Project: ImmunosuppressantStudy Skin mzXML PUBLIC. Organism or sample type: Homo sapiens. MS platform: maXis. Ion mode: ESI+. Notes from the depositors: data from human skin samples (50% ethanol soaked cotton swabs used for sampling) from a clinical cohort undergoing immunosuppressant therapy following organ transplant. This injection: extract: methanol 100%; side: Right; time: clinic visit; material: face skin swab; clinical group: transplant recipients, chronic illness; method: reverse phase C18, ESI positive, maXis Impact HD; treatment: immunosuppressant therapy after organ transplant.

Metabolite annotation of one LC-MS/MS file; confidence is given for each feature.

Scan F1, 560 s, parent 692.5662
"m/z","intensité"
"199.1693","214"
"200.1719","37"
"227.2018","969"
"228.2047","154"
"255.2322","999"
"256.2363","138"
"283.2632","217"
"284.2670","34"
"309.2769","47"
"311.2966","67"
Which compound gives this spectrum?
Ion C38H78NO9+, likely [M+NH4]+ of C38H74O9; structure open.
Assigned peaks: 199.1693 C12H23O2+; 227.2018 C14H27O2+; 255.2322 C16H31O2+; 283.2632 C18H35O2+; 309.2769 C20H37O2+; 311.2966 C20H39O2+
Chance of each structure for C38H74O9 [M+NH4]+: CCCCCCCCCCCCCC(=O)OCCOCCOCCOCCOCCOCCOC(=O)CCCCCCCCCCC (in silico) (0.22); none of these (0.78)

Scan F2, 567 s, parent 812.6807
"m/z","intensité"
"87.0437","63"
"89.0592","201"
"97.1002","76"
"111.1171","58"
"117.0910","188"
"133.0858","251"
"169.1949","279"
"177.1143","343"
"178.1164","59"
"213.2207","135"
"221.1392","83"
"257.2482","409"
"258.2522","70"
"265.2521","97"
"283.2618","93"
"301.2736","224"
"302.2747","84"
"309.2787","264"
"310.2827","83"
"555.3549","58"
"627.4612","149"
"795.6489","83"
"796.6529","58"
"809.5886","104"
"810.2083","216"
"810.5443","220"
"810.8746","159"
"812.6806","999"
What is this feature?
The ion is C44H94NO11+.
Assigned peaks: 87.0437 C4H7O2+; 111.1171 C8H15+; 117.0910 C6H13O2+; 169.1949 C12H25+; 213.2207 C14H29O+; 257.2482 C16H33O2+; 265.2521 C18H33O+; 283.2618 C18H35O2+; 301.2736 C18H37O3+; 309.2787 C20H37O2+; 796.6529 C43H90NO11+; 812.6806 C44H94NO11+ precursor

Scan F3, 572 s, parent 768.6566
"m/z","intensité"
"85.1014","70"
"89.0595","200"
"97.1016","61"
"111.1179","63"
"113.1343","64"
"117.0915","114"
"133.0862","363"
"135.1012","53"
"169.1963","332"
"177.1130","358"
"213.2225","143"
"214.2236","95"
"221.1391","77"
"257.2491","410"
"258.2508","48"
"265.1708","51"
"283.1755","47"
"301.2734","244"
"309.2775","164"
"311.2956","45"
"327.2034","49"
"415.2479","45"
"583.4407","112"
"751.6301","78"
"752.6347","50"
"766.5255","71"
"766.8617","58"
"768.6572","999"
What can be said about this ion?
Ion C42H90NO10+, likely [M+NH4]+ of C42H86O10; structure open.
Assigned peaks: 85.1014 C6H13+; 97.1016 C7H13+; 111.1179 C8H15+; 117.0915 C6H13O2+; 135.1012 C6H15O3+; 213.2225 C14H29O+; 257.2491 C16H33O2+; 283.1755 C12H27O7+; 301.2734 C18H37O3+; 309.2775 C20H37O2+; 311.2956 C20H39O2+; 583.4407 C30H63O10+; 751.6301 C42H87O10+; 768.6572 C42H90NO10+ precursor
Chance of each structure for C42H86O10 [M+NH4]+: CCCCCCCCCCCCOCCOCCOCCOCCOCCOCCOCCOCCOCCOCCCCCCCCCCCC (0.48); CCCCCCCCCCCCCCCCCCCCCCCCOCCOCCOCCOCCOCCOCCOCCOCCOCCO (0.05); none of these (0.47)

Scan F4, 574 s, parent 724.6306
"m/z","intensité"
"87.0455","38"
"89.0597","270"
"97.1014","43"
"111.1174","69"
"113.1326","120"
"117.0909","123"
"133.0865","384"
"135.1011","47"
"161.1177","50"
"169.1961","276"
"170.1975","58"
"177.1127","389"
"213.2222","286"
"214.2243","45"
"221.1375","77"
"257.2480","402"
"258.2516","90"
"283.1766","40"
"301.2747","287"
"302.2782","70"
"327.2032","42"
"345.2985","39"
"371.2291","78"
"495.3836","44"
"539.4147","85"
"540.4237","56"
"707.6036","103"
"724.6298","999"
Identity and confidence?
Ion C40H86NO9+, likely [M+NH4]+ of C40H82O9; structure open.
Assigned peaks: 97.1014 C7H13+; 111.1174 C8H15+; 113.1326 C8H17+; 117.0909 C6H13O2+; 135.1011 C6H15O3+; 161.1177 C8H17O3+; 169.1961 C12H25+; 213.2222 C14H29O+; 257.2480 C16H33O2+; 283.1766 C12H27O7+; 301.2747 C18H37O3+; 327.2032 C14H31O8+; 345.2985 C20H41O4+; 371.2291 C16H35O9+; 539.4147 C28H59O9+; 707.6036 C40H83O9+; 724.6298 C40H86NO9+ precursor
Chance of each structure for C40H82O9 [M+NH4]+: CCCCCCCCCCCCOCCOCCOCCOCCOCCOCCOCCOCCOCCCCCCCCCCCC (0.49); none of these (0.51)

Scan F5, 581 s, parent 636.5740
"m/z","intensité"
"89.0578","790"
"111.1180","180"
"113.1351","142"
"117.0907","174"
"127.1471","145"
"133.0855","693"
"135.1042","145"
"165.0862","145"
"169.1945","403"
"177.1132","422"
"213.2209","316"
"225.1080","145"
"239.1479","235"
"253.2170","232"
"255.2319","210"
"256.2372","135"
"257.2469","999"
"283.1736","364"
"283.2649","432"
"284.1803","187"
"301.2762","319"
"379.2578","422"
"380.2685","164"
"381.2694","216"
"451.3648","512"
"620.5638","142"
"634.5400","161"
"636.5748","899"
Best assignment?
The ion is C36H78NO7+. Likely class: Organooxygen compounds.
Assigned peaks: 117.0907 C6H13O2+; 169.1945 C12H25+; 213.2209 C14H29O+; 239.1479 C10H23O6+; 253.2170 C16H29O2+; 255.2319 C16H31O2+; 257.2469 C16H33O2+; 283.1736 C12H27O7+; 283.2649 C18H35O2+; 301.2762 C21H35N+•; 451.3648 C24H51O7+; 636.5748 C36H78NO7+ precursor

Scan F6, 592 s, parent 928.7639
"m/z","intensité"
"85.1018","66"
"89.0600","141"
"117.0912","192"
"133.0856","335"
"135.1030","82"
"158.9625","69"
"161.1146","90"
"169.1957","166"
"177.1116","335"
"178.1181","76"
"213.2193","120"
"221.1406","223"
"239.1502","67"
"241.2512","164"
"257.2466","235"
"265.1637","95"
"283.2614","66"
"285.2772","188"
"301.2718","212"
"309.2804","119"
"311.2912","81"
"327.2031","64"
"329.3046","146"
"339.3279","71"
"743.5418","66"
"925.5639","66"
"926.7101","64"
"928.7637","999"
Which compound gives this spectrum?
The ion is C50H106NO13+. Likely class: Organooxygen compounds.
Assigned peaks: 85.1018 C6H13+; 117.0912 C6H13O2+; 169.1957 C12H25+; 239.1502 C10H23O6+; 241.2512 C16H33O+; 257.2466 C16H33O2+; 265.1637 C12H25O6+; 285.2772 C18H37O2+; 309.2804 C20H37O2+; 327.2031 C14H31O8+; 329.3046 C20H41O3+; 339.3279 C22H43O2+; 928.7637 C50H106NO13+ precursor
